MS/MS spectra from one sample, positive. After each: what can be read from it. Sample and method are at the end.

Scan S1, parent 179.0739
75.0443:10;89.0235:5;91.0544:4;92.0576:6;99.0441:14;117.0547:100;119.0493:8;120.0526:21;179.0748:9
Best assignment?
[M+H]+ of C7H14O3S; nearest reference C[S+](C)CCC(O)CC(=O)[O-], or a close isomer. Belongs to Organic acids and derivatives / Hydroxy acids and derivatives. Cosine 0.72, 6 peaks. It comes off at 39 s.
Peak assignments: 75.0443 C3H7O2+ | 89.0235 C3H5O3+ (loss of C4H10S) | 99.0441 C5H7O2+ (loss of C2H8OS) | 117.0547 C5H9O3+ (loss of C2H6S) | 179.0748 C7H15O3S+ precursor

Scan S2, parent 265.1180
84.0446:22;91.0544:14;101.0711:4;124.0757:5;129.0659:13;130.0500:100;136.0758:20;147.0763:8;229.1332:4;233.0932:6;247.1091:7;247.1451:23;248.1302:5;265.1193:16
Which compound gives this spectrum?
[M+H]+ of C13H16N2O4. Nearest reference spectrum Phenylacetylglutamine, NC(=O)CCC(NC(=O)Cc1ccccc1)C(=O)O; the fit is partial, so an isomer is as likely. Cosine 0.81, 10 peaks. It comes off at 210 s.
Peak assignments: 84.0446 C4H6NO+ | 91.0544 C7H7+ | 101.0711 C4H9N2O+ | 129.0659 C5H9N2O2+ | 130.0500 C5H8NO3+ | 136.0758 C8H10NO+ | 147.0763 C5H11N2O3+ | 265.1193 C13H17N2O4+ precursor

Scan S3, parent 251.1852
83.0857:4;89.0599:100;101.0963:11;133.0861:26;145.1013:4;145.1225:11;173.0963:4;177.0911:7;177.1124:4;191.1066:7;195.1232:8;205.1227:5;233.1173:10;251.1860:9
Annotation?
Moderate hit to Tetraethyleneglycol monobutyl ether, CCCCOCCOCCOCCOCCO; C12H26O5 as [M+H]+. The formula is firmer than the structure. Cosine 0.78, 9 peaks. It comes off at 340 s.
Peak assignments: 83.0857 C6H11+ | 89.0599 C4H9O2+ | 101.0963 C6H13O+ | 133.0861 C6H13O3+ | 145.1225 C8H17O2+ | 177.1124 C8H17O4+ (loss of C4H10O) | 195.1232 C8H19O5+ (loss of C4H8) | 251.1860 C12H27O5+ precursor

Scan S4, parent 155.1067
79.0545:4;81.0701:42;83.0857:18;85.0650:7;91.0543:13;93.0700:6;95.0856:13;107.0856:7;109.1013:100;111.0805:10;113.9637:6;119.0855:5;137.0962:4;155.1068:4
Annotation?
Level 3: C9H14O2 | [M+H]+ | FA 9:2 or isomer. It comes off at 351 s.
Peak assignments: 79.0545 C6H7+ (loss of C3H8O2) | 81.0701 C6H9+ (loss of C3H6O2) | 83.0857 C6H11+ (loss of C3H4O2) | 85.0650 C5H9O+ (loss of C4H6O) | 91.0543 C7H7+ (loss of C2H8O2) | 93.0700 C7H9+ (loss of C2H6O2) | 95.0856 C7H11+ (loss of C2H4O2) | 107.0856 C8H11+ (loss of CH4O2) | 109.1013 C8H13+ (loss of CH2O2) | 111.0805 C7H11O+ (loss of C2H4O) | 119.0855 C9H11+ (loss of 2 H2O) | 137.0962 C9H13O+ (loss of H2O) | 155.1068 C9H15O2+ precursor

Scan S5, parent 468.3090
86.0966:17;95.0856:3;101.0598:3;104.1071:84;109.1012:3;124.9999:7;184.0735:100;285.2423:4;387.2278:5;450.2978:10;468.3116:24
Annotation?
LPC 14:0, C22H46NO7P, [M+H]+; lysophosphatidylcholine by its class-specific fragments. It comes off at 582 s.
Peak assignments: 86.0966 C5H12N+ | 104.1071 C5H14NO+ | 124.9999 C2H6O4P+ | 184.0735 C5H15NO4P+ | 285.2423 C17H33O3+ | 450.2978 C22H45NO6P+ (loss of H2O) | 468.3116 C22H47NO7P+ precursor

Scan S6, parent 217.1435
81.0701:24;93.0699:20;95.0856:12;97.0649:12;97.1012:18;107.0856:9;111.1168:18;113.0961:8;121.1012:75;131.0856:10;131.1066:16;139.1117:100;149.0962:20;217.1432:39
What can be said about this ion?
C11H20O4, [M+H]+: 10-Methoxy-10-oxodecanoic acid or an isomer (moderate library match). COC(=O)CCCCCCCCC(=O)O Shorthand FA 10:1;O2 methyl ester. It comes off at 590 s.
Peak assignments: 81.0701 C6H9+ | 93.0699 C7H9+ | 95.0856 C7H11+ | 97.0649 C6H9O+ | 97.1012 C7H13+ | 107.0856 C8H11+ | 111.1168 C8H15+ | 121.1012 C9H13+ (loss of C2H8O4) | 131.0856 C10H11+ (loss of CH10O4) | 139.1117 C9H15O+ (loss of C2H6O3) | 149.0962 C10H13O+ (loss of CH8O3) | 217.1432 C11H21O4+ precursor

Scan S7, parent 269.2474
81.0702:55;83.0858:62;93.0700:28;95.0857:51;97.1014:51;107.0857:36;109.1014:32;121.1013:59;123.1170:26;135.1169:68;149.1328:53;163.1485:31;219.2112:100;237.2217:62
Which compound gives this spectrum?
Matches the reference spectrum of FA 16:1 methyl ester: C17H32O2, ion [M+H]+. It comes off at 651 s.
Peak assignments: 81.0702 C6H9+ | 83.0858 C6H11+ | 93.0700 C7H9+ | 95.0857 C7H11+ | 97.1014 C7H13+ | 107.0857 C8H11+ | 109.1014 C8H13+ | 121.1013 C9H13+ | 123.1170 C9H15+ | 135.1169 C10H15+ | 219.2112 C16H27+ (loss of CH6O2) | 237.2217 C16H29O+ (loss of CH4O)

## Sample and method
Source given for the study: environmental samples
MS platform: Q Exactive
Preparation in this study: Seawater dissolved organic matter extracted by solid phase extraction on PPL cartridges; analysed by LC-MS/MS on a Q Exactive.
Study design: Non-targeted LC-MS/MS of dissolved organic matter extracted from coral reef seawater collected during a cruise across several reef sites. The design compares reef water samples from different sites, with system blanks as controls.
Sample: extract: PPL solid phase extraction; material: coral reef seawater dissolved organic matter; setting: coral reef
Study: Coral Reef DOM - HRAMP
Repository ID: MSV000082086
